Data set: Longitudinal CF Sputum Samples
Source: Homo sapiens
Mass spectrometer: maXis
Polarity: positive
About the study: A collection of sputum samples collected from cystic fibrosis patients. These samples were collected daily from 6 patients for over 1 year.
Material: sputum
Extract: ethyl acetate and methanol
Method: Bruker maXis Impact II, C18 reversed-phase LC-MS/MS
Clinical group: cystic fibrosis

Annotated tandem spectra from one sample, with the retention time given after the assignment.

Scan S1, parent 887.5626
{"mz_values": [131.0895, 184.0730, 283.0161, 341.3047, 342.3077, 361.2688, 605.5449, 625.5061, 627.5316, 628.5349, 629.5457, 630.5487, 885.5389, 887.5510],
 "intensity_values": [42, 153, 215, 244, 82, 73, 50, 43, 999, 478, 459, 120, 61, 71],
 "label": ["", "", "C15H8O4P+", "C21H41O3+", "", "", "", "", "", "", "", "", "", ""]}
Annotation: Likely formula C47H83O13P ([M+H]+, ion C47H84O13P+). (p = 0.94). RT 8.0 min.

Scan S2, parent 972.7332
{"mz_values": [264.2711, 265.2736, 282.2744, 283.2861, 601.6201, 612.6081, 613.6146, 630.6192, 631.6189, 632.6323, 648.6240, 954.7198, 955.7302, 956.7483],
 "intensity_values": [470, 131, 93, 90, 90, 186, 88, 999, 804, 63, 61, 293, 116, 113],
 "label": ["C18H34N+", "", "", "", "", "C42H78NO+", "C39H81O4+", "C42H80NO2+", "", "C42H82NO2+", "", "", "", ""]}
Annotation: Likely formula C54H101NO13 ([M+H]+, ion C54H102NO13+). (p = 0.95). RT 7.9 min.

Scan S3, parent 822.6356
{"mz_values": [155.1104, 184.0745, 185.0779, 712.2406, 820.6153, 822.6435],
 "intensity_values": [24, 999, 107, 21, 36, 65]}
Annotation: [M+H]+ of PC O-40:5, C48H88NO7P (rule-based lipid annotation). RT 8.1 min.

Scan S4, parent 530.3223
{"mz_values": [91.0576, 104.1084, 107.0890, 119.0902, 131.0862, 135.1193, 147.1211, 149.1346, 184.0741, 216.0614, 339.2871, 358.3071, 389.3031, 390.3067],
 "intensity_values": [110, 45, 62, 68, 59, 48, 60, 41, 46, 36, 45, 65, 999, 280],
 "label": ["", "", "", "", "C10H11+", "C10H15+", "", "C11H17+", "", "", "", "", "", ""]}
Annotation: Level 3: LPE 22:4 | C27H48NO7P | [M+H]+. RT 6.9 min.

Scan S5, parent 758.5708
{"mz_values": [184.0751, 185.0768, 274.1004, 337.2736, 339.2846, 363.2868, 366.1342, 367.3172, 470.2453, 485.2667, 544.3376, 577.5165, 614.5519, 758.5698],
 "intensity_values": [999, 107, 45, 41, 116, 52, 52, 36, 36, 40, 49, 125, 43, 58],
 "label": ["", "", "", "C21H37O3+", "", "", "", "", "", "", "C28H51NO7P+", "", "", "precursor"]}
Annotation: PC 34:2, C42H80NO8P, [M+H]+; phosphatidylcholine by its class-specific fragments. RT 6.9 min.

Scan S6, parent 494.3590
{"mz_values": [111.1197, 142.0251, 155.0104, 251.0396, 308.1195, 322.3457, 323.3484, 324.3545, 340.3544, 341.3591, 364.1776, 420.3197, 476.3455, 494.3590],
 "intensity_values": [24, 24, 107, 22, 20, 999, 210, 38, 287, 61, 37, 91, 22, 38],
 "label": ["", "", "C3H8O5P+", "", "", "C22H44N+", "", "", "", "", "", "", "", "precursor"]}
Annotation: C25H52NO6P, seen as [M+H]+: LPE O-20:1. RT 8.4 min.

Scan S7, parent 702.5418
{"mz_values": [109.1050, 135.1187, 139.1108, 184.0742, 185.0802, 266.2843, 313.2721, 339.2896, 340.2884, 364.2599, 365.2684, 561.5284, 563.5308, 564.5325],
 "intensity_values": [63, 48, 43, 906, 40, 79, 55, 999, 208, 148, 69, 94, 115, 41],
 "label": ["", "C10H15+", "", "", "", "C18H36N+", "", "C21H39O3+", "C20H38NO3+", "C18H39NO4P+", "C22H37O4+", "C37H69O3+", "", ""]}
Annotation: Ion formula C39H77NO7P+; adduct and structure open. Class: Glycerophospholipids. (p = 1.00). RT 7.2 min.

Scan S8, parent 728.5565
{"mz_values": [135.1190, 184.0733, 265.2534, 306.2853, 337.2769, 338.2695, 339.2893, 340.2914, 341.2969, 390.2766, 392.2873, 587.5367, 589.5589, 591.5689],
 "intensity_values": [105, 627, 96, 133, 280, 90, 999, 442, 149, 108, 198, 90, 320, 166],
 "label": ["C10H15+", "", "C18H33O+", "", "C21H37O3+", "C20H36NO3+", "C21H39O3+", "", "", "C20H41NO4P+", "", "", "C39H73O3+", ""]}
Annotation: Ion formula C41H79NO7P+; adduct and structure open. (p = 0.96). RT 7.2 min.

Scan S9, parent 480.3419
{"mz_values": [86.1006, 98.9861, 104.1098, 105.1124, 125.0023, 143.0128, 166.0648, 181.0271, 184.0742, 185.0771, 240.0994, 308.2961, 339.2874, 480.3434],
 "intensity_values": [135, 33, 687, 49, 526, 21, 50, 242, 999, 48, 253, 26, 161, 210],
 "label": ["", "", "", "", "", "", "", "C5H10O5P+", "", "", "C8H19NO5P+", "", "", "precursor"]}
Annotation: Likely formula C24H50NO6P ([M+H]+, ion C24H51NO6P+). Class: Glycerophospholipids. (p = 0.99). RT 6.9 min.

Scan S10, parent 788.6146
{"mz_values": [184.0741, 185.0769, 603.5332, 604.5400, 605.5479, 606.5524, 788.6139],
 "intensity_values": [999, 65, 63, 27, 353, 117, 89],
 "label": ["", "", "C39H71O4+", "", "", "", "precursor"]}
Annotation: Lipid: PC 36:1 (C44H86NO8P, [M+H]+). RT 8.4 min.

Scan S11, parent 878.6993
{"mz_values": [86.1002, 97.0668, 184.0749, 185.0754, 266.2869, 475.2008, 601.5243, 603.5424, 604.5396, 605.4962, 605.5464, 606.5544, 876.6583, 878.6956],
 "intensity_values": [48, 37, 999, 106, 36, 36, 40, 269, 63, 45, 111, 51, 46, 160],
 "label": ["", "", "", "", "", "", "", "C39H71O4+", "", "C34H70O6P+", "", "", "", "precursor"]}
Annotation: ether phosphatidylcholine; PC O-44:5; C52H96NO7P; [M+H]+. RT 7.7 min.

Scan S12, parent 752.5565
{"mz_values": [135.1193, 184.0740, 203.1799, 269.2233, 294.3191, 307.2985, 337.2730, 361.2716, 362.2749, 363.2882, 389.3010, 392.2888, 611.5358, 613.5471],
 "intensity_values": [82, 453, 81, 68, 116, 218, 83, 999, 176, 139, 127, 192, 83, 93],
 "label": ["C10H15+", "", "C15H23+", "", "C20H40N+", "C21H39O+", "C21H37O3+", "", "", "C23H39O3+", "", "", "", ""]}
Annotation: Ion formula C43H79NO7P+; adduct and structure open. Class: Glycerophospholipids. (p = 0.99). RT 8.0 min.

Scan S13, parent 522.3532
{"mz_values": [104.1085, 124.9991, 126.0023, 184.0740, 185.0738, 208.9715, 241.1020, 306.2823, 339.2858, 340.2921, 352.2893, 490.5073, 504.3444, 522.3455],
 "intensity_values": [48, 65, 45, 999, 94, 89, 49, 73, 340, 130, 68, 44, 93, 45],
 "label": ["C5H14NO+", "C2H6O4P+", "", "", "", "", "", "C20H36NO+", "", "", "C21H38NO3+", "", "C26H51NO6P+ loss of H2O", ""]}
Annotation: Lipid: LPC 18:1 (C26H52NO7P, [M+H]+). RT 7.1 min.

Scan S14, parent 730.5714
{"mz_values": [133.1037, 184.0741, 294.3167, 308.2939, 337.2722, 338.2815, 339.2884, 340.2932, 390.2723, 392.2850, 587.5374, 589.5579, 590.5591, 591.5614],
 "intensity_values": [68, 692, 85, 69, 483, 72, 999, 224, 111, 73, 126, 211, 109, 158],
 "label": ["C10H13+", "", "C20H40N+", "C20H38NO+", "", "C17H41NO3P+", "C21H39O3+", "", "", "C23H38NO4+", "", "C39H73O3+", "", ""]}
Annotation: Ion formula C41H81NO7P+; adduct and structure open. Class: Glycerophospholipids. (p = 1.00). RT 7.6 min.
